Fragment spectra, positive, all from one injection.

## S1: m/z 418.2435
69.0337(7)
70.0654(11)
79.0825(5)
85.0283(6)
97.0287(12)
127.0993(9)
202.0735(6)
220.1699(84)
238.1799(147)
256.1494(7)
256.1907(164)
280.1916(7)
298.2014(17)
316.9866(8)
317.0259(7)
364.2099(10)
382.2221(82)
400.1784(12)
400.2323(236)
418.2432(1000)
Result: Ion C20H36NO8+, likely [M+H]+ of C20H35NO8; structure open. Confidence 0.90. It comes off at 1.1 min.
Assigned peaks: 418.2432 = precursor; 400.2323 = C20H34NO7+ (loss of H2O); 382.2221 = C20H32NO6+ (loss of 2 H2O); 298.2014 = C16H28NO4+; 256.1907 = C14H26NO3+; 238.1799 = C14H24NO2+; 220.1699 = C14H22NO+; 97.0287 = C5H5O2+; 70.0654 = C4H8N+

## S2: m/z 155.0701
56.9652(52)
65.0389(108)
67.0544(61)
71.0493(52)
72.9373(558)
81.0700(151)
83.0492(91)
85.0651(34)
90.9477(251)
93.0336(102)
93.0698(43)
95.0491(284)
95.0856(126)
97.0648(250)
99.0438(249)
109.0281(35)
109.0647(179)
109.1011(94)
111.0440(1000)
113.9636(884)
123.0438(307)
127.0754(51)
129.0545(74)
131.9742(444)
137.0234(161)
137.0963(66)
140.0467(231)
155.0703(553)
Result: Ion C8H11O3+, likely [M+H]+ of C8H10O3; structure open. Likely class: Phenols. Confidence 0.96. It comes off at 1.1 min.
Structure candidates for C8H10O3 [M+H]+, most likely first: Syringol, COc1cccc(OC)c1O 0.42; 2,5-Dimethoxyphenol, COc1ccc(OC)c(O)c1 0.06; 2,4-Dimethoxyphenol, COc1ccc(O)c(OC)c1 0.04; something else 0.48
Assigned peaks: 155.0703 = precursor; 140.0467 = C7H8O3+•; 129.0545 = C6H9O3+ (loss of C2H2); 127.0754 = C7H11O2+ (loss of CO); 123.0438 = C7H7O2+ (loss of CH4O); 111.0440 = C6H7O2+ (loss of C2H4O); 109.0647 = C7H9O+ (loss of CH2O2); 99.0438 = C5H7O2+ (loss of C3H4O); 97.0648 = C6H9O+ (loss of C2H2O2); 95.0491 = C6H7O+ (loss of C2H4O2); 93.0698 = C7H9+ (loss of CH2O3); 93.0336 = C6H5O+ (loss of C2H6O2); 83.0492 = C5H7O+ (loss of C3H4O2); 81.0700 = C6H9+ (loss of C2H2O3); 71.0493 = C4H7O+ (loss of C4H4O2); 67.0544 = C5H7+ (loss of C3H4O3); 65.0389 = C5H5+ (loss of C3H6O3)

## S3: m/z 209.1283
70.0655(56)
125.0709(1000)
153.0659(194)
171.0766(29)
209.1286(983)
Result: Composition C11H17N2O2+; not identified further. Confidence 0.97. It comes off at 1.1 min.
Assigned peaks: 209.1286 = precursor; 153.0659 = C7H9N2O2+ (loss of C4H8); 125.0709 = C6H9N2O+ (loss of C5H8O); 70.0655 = C4H8N+

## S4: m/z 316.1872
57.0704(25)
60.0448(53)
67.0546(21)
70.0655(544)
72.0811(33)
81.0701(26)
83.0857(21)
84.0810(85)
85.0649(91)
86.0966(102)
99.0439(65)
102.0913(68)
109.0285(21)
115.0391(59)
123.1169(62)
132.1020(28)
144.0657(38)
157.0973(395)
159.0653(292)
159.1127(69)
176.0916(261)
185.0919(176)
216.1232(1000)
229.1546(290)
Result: Ion C14H26N3O5+, likely [M+H]+ of C14H25N3O5; structure open. Confidence 0.98. It comes off at 1.1 min.
Structure candidates for C14H25N3O5 [M+H]+, most likely first: Ser-Pro-Ile, CCC(C)C(NC(=O)C1CCCN1C(=O)C(N)CO)C(=O)O 0.07; Ser-Pro-Leu, CC(C)CC(NC(=O)C1CCCN1C(=O)C(N)CO)C(=O)O 0.05; something else 0.88
Assigned peaks: 229.1546 = C11H21N2O3+ (loss of C3H5NO2); 216.1232 = C10H18NO4+; 185.0919 = C8H13N2O3+; 176.0916 = C7H14NO4+; 159.1127 = C7H15N2O2+; 159.0653 = C7H11O4+; 157.0973 = C7H13N2O2+; 123.1169 = C9H15+; 115.0391 = C5H7O3+; 102.0913 = C5H12NO+; 99.0439 = C5H7O2+; 86.0966 = C5H12N+; 85.0649 = C5H9O+; 84.0810 = C5H10N+; 70.0655 = C4H8N+; 60.0448 = C2H6NO+

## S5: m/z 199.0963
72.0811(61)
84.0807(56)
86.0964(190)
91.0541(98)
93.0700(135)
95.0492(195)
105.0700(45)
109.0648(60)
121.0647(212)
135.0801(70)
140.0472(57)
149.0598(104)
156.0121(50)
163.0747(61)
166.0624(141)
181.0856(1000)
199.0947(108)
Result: C10H15O4+ fits the precursor and fragments; [M+H]+ of C10H14O4. Structure not assigned. It comes off at 1.2 min.
Assigned peaks: 199.0947 = precursor; 181.0856 = C10H13O3+ (loss of H2O); 166.0624 = C9H10O3+•; 163.0747 = C10H11O2+ (loss of 2 H2O); 149.0598 = C9H9O2+ (loss of CH6O2); 135.0801 = C9H11O+ (loss of CH2O2 + H2O); 121.0647 = C8H9O+ (loss of C2H6O3); 109.0648 = C7H9O+ (loss of C3H6O3); 105.0700 = C8H9+ (loss of C2H6O4); 95.0492 = C6H7O+; 93.0700 = C7H9+; 91.0541 = C7H7+

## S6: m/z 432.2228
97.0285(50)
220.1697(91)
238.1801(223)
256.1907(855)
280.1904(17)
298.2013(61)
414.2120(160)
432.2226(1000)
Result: Composition C20H34NO9+; not identified further. Likely class: Organooxygen compounds. Confidence 0.93. It comes off at 1.2 min.
Assigned peaks: 432.2226 = precursor; 414.2120 = C20H32NO8+ (loss of H2O); 298.2013 = C16H28NO4+; 256.1907 = C14H26NO3+; 238.1801 = C14H24NO2+; 220.1697 = C14H22NO+; 97.0285 = C5H5O2+

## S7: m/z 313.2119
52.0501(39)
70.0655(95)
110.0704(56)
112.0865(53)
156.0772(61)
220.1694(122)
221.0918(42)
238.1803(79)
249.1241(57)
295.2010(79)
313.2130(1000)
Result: Composition C16H29N2O4+; not identified further. Confidence 0.91. It comes off at 1.2 min.
Assigned peaks: 313.2130 = precursor; 295.2010 = C16H27N2O3+ (loss of H2O); 238.1803 = C14H24NO2+ (loss of C2H5NO2); 220.1694 = C14H22NO+ (loss of C2H7NO3); 70.0655 = C4H8N+

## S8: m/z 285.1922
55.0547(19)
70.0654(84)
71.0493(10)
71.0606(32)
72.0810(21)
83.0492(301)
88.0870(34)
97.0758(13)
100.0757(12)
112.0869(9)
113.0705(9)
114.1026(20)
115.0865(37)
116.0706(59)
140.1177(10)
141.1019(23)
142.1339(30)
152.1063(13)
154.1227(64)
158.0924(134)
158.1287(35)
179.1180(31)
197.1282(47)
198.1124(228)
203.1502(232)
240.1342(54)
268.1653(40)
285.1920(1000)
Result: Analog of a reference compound (CCC=CC(=O)NC(CCCNC(=N)N)C(=O)O); mass difference +28.0313, +C2H4. That gives C13H24N4O3 ([M+H]+). The link is tentative. It comes off at 1.2 min.
Assigned peaks: 285.1920 = precursor; 268.1653 = C13H22N3O3+ (loss of NH3); 240.1342 = C11H18N3O3+ (loss of C2H7N); 203.1502 = C8H19N4O2+ (loss of C5H6O); 198.1124 = C10H16NO3+ (loss of C3H9N3); 197.1282 = C10H17N2O2+ (loss of C3H8N2O); 179.1180 = C10H15N2O+; 158.1287 = C7H16N3O+; 158.0924 = C6H12N3O2+; 154.1227 = C9H16NO+; 152.1063 = C9H14NO+; 142.1339 = C7H16N3+; 141.1019 = C7H13N2O+; 140.1177 = C7H14N3+; 116.0706 = C5H10NO2+; 115.0865 = C5H11N2O+; 114.1026 = C5H12N3+; 113.0705 = C5H9N2O+; 112.0869 = C5H10N3+; 100.0757 = C5H10NO+; 97.0758 = C5H9N2+; 88.0870 = C3H10N3+; 83.0492 = C5H7O+; 72.0810 = C4H10N+; 71.0493 = C4H7O+; 70.0654 = C4H8N+; 55.0547 = C4H7+

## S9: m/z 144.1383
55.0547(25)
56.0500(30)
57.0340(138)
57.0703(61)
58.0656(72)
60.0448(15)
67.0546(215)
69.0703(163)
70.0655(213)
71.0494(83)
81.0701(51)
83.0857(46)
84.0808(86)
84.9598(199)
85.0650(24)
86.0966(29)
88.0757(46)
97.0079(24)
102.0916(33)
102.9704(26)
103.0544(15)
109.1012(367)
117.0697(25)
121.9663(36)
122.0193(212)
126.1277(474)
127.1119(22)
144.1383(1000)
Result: Ion C8H18NO+, likely [M+H]+ of C8H17NO; structure open. Confidence 0.82. It comes off at 1.3 min.
Assigned peaks: 144.1383 = precursor; 127.1119 = C8H15O+ (loss of NH3); 126.1277 = C8H16N+ (loss of H2O); 109.1012 = C8H13+ (loss of H2O + NH3); 102.0916 = C5H12NO+ (loss of C3H6); 88.0757 = C4H10NO+ (loss of C4H8); 86.0966 = C5H12N+ (loss of C3H6O); 85.0650 = C5H9O+ (loss of C3H9N); 84.0808 = C5H10N+ (loss of C3H8O); 83.0857 = C6H11+ (loss of C2H7NO); 81.0701 = C6H9+ (loss of C2H9NO); 71.0494 = C4H7O+ (loss of C4H11N); 70.0655 = C4H8N+ (loss of C4H10O); 69.0703 = C5H9+ (loss of C3H9NO); 67.0546 = C5H7+ (loss of C3H11NO); 58.0656 = C3H8N+ (loss of C5H10O); 57.0703 = C4H9+ (loss of C4H9NO); 57.0340 = C3H5O+ (loss of C5H13N); 56.0500 = C3H6N+ (loss of C5H12O); 55.0547 = C4H7+ (loss of C4H11NO)

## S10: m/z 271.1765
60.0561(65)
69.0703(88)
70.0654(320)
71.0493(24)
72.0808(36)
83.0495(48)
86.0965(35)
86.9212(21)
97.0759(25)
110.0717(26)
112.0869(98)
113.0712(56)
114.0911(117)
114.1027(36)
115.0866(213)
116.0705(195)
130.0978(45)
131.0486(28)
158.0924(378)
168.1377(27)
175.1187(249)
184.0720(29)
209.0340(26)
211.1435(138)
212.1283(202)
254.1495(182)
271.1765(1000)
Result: Ion C12H23N4O3+, likely [M+H]+ of C12H22N4O3; structure open. Likely class: Carboxylic acids and derivatives. Confidence 0.95. It comes off at 1.3 min.
Structure candidates for C12H22N4O3 [M+H]+, most likely first: CCCC=CC(=O)NC(CCCNC(=N)N)C(=O)O (in silico) 0.11; something else 0.89
Assigned peaks: 271.1765 = precursor; 254.1495 = C12H20N3O3+ (loss of NH3); 212.1283 = C11H18NO3+ (loss of CH5N3); 211.1435 = C11H19N2O2+ (loss of CH4N2O); 184.0720 = C7H10N3O3+ (loss of C5H13N); 175.1187 = C6H15N4O2+ (loss of C6H8O); 168.1377 = C10H18NO+; 158.0924 = C6H12N3O2+; 131.0486 = C9H7O+; 130.0978 = C5H12N3O+; 116.0705 = C5H10NO2+; 115.0866 = C5H11N2O+; 114.1027 = C5H12N3+; 114.0911 = C6H12NO+; 113.0712 = C5H9N2O+; 112.0869 = C5H10N3+; 110.0717 = C5H8N3+; 97.0759 = C5H9N2+; 86.0965 = C5H12N+; 83.0495 = C5H7O+; 72.0808 = C4H10N+; 71.0493 = C4H7O+; 70.0654 = C4H8N+; 69.0703 = C5H9+

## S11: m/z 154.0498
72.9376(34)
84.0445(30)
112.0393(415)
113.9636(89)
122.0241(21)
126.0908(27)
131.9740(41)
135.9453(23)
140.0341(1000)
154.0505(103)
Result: Composition C7H8NO3+; not identified further. Confidence 1.00. It comes off at 1.4 min.
Assigned peaks: 154.0505 = precursor; 140.0341 = C6H6NO3+ (loss of CH2); 112.0393 = C5H6NO2+ (loss of C2H2O)

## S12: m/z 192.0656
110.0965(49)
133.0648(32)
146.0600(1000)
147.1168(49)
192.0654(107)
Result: Ion C10H10NO3+, likely [M+H]+ of C10H9NO3; structure open. Confidence 0.98. It comes off at 1.4 min.
Structure candidates for C10H9NO3 [M+H]+, most likely first: 5-hydroxyindole-3-acetic acid, O=C(O)Cc1c[nH]c2ccc(O)cc12 0.30; something else 0.70
Assigned peaks: 192.0654 = precursor; 146.0600 = C9H8NO+ (loss of CH2O2)

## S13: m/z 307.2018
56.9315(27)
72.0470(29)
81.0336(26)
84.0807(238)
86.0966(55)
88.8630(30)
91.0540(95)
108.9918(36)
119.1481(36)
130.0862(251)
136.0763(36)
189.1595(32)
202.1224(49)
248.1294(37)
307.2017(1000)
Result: Ion C17H27N2O3+, likely [M]+ of C17H27N2O3; structure open. Confidence 0.77. It comes off at 1.6 min.
Structure candidates for C17H27N2O3 [M]+, most likely first: C[N+](C)(C)CCCCC(NC(=O)Cc1ccccc1)C(=O)O (in silico) 0.19; something else 0.81
Assigned peaks: 307.2017 = precursor; 202.1224 = C13H16NO+; 189.1595 = C9H21N2O2+; 136.0763 = C8H10NO+; 130.0862 = C6H12NO2+; 91.0540 = C7H7+; 86.0966 = C5H12N+; 84.0807 = C5H10N+; 81.0336 = C5H5O+

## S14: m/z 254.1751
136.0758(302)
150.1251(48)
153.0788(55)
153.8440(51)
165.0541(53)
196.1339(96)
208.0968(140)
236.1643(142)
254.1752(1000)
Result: Composition C14H24NO3+; not identified further. Confidence 0.95. It comes off at 1.6 min.
Assigned peaks: 254.1752 = precursor; 236.1643 = C14H22NO2+ (loss of H2O); 196.1339 = C11H18NO2+ (loss of C3H6O); 153.0788 = C8H11NO2+•; 136.0758 = C8H10NO+

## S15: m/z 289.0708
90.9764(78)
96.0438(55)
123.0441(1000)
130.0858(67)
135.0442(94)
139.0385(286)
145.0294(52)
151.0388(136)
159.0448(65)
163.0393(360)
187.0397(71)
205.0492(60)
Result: Ion C15H13O6+, likely [M+H]+ of C15H12O6; structure open. Confidence 0.96. It comes off at 1.6 min.
Structure candidates, most likely first: O=C1Cc2c(O)cc(O)cc2OC1c1ccc(O)c(O)c1 as [M+H]+ 0.11; Leucocyanidin, Oc1cc(O)c2c(c1)OC(c1ccc(O)c(O)c1)C(O)C2O as [M+H-H2O]+ 0.06; something else 0.83
Assigned peaks: 205.0492 = C11H9O4+ (loss of C4H4O2); 187.0397 = C11H7O3+; 163.0393 = C9H7O3+; 159.0448 = C10H7O2+; 151.0388 = C8H7O3+; 139.0385 = C7H7O3+; 135.0442 = C8H7O2+; 123.0441 = C7H7O2+

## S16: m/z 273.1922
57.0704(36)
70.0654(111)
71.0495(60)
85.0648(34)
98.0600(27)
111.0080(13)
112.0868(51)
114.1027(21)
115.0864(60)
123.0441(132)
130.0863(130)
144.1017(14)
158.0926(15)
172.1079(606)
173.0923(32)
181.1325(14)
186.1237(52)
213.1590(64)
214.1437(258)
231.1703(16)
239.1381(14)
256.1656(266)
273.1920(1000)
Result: Level 3: related to the [M+H]+ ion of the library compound, CCCCC(=O)NCCCCN=C(N)N, with +C2H2O2 (+58.0055 Da). So [M+H]+ of C12H24N4O3. The scaffold is a hypothesis. It comes off at 1.7 min.
Assigned peaks: 273.1920 = precursor; 256.1656 = C12H22N3O3+ (loss of NH3); 231.1703 = C11H23N2O3+ (loss of CH2N2); 214.1437 = C11H20NO3+ (loss of CH5N3); 213.1590 = C11H21N2O2+ (loss of CH4N2O); 173.0923 = C7H13N2O3+; 172.1079 = C7H14N3O2+; 130.0863 = C6H12NO2+; 115.0864 = C5H11N2O+; 114.1027 = C5H12N3+; 98.0600 = C5H8NO+; 85.0648 = C5H9O+; 57.0704 = C4H9+

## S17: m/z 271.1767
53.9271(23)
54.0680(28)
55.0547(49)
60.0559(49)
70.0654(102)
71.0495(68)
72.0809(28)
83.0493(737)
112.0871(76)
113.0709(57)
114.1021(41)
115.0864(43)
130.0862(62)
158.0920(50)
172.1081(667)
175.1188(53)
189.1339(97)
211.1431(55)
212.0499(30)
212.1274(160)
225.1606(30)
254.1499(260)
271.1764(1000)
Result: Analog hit: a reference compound | CCC=CC(=O)NC(CCCNC(=N)N)C(=O)O | [M+H]+ | delta +14.0157 | +CH2. That gives C12H22N4O3 ([M+H]+). Reads as one more CH2 (methylated form or homolog). Treat the relationship as a lead only. It comes off at 1.7 min.
Assigned peaks: 271.1764 = precursor; 254.1499 = C12H20N3O3+ (loss of NH3); 212.1274 = C11H18NO3+ (loss of CH5N3); 211.1431 = C11H19N2O2+ (loss of CH4N2O); 189.1339 = C7H17N4O2+ (loss of C5H6O); 175.1188 = C6H15N4O2+ (loss of C6H8O); 172.1081 = C7H14N3O2+ (loss of C5H9NO); 158.0920 = C6H12N3O2+; 130.0862 = C6H12NO2+; 115.0864 = C5H11N2O+; 114.1021 = C5H12N3+; 113.0709 = C5H9N2O+; 112.0871 = C5H10N3+; 83.0493 = C5H7O+; 72.0809 = C4H10N+; 71.0495 = C4H7O+; 70.0654 = C4H8N+; 55.0547 = C4H7+

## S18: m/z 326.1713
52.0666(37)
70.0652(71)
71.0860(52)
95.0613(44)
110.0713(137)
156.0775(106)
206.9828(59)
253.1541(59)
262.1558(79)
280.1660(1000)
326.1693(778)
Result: Ion C15H24N3O5+, likely [M+H]+ of C15H23N3O5; structure open. Confidence 0.92. It comes off at 1.7 min.
Structure candidates for C15H23N3O5 [M+H]+, most likely first: O=C(O)CCCCCCCC(=O)NC(Cc1cnc[nH]1)C(=O)O (in silico) 0.15; something else 0.85
Assigned peaks: 326.1693 = precursor; 280.1660 = C14H22N3O3+ (loss of CH2O2); 262.1558 = C14H20N3O2+ (loss of CH2O2 + H2O); 253.1541 = C13H21N2O3+ (loss of C2H3NO2); 156.0775 = C6H10N3O2+; 110.0713 = C5H8N3+; 95.0613 = C5H7N2+; 71.0860 = C5H11+; 70.0652 = C4H8N+

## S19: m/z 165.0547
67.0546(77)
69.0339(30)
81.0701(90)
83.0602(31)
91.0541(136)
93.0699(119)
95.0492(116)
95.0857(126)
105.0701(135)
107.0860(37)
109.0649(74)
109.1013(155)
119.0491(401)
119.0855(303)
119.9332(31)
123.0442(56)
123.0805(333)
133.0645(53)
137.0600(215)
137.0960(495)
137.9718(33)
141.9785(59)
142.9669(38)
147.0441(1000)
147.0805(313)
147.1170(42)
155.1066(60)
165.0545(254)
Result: Composition C9H9O3+; not identified further. Confidence 1.00. It comes off at 1.8 min.
Assigned peaks: 165.0545 = precursor; 147.0441 = C9H7O2+ (loss of H2O); 137.0600 = C8H9O2+ (loss of CO); 123.0442 = C7H7O2+ (loss of C2H2O); 119.0491 = C8H7O+ (loss of CH2O2); 109.0649 = C7H9O+ (loss of C2O2); 95.0492 = C6H7O+ (loss of C3H2O2); 93.0699 = C7H9+ (loss of C2O3); 91.0541 = C7H7+ (loss of C2H2O3); 81.0701 = C6H9+ (loss of C3O3); 67.0546 = C5H7+ (loss of C4H2O3)

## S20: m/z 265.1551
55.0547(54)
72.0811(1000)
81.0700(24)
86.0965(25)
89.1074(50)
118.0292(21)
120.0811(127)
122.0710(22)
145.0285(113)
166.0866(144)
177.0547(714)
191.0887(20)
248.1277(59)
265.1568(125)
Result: Best structure, with high confidence: Feruloylputrescine, COc1cc(C=CC(=O)NCCCCN)ccc1O (C14H20N2O3, [M+H]+). Likely class: Cinnamic acids and derivatives. Confidence 0.93. It comes off at 1.8 min.
Structure candidates for C14H20N2O3 [M+H]+, most likely first: Feruloylputrescine, COc1cc(C=CC(=O)NCCCCN)ccc1O 0.93; something else 0.07
Assigned peaks: 265.1568 = precursor; 248.1277 = C14H18NO3+ (loss of NH3); 177.0547 = C10H9O3+ feruloyl acylium; 166.0866 = C9H12NO2+ (loss of C5H9NO); 145.0285 = C9H5O2+; 120.0811 = C8H10N+; 89.1074 = C4H13N2+ (piece *NCCCCN); 72.0811 = C4H10N+ (piece *CCCCN); 55.0547 = C4H7+

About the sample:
Source given for the study: environmental samples
Acquired on: Q Exactive
Study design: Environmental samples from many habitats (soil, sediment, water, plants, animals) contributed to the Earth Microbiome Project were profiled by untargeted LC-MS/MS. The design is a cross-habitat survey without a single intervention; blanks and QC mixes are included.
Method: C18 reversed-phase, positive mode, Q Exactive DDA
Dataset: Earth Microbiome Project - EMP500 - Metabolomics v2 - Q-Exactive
